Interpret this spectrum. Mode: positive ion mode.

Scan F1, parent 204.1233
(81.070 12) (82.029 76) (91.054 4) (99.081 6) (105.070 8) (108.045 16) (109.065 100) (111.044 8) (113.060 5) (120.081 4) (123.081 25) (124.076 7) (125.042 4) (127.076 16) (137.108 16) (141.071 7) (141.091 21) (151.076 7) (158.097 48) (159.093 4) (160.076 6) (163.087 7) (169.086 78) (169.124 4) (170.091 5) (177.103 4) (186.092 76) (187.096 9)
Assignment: Ion formula C9H18NO4+; adduct and structure open. Retention 155 s.
Peak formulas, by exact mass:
81.070: C6H9+
91.054: C7H7+
99.081: C6H11O+
105.070: C8H9+ (loss of CH9NO4)
109.065: C7H9O+ (loss of C2H9NO3)
111.044: C6H7O2+ (loss of C3H11NO2)
113.060: C6H9O2+ (loss of C3H9NO2)
123.081: C8H11O+ (loss of CH7NO3)
127.076: C7H11O2+ (loss of C2H7NO2)
141.091: C8H13O2+ (loss of CH5NO2)
151.076: C9H11O2+ (loss of 2 H2O + NH3)
169.086: C9H13O3+ (loss of H2O + NH3)

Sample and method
Organism: Homo sapiens
Mass spectrometer: Q Exactive
Study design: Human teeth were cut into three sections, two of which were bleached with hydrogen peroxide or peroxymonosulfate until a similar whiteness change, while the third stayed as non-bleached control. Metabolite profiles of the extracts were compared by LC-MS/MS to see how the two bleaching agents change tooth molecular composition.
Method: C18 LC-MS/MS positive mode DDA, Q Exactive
Treatment: hydrogen peroxide bleaching
Material: tooth crown (enamel and dentin)
Data set: phase 3 300 human teeth samples
Tags: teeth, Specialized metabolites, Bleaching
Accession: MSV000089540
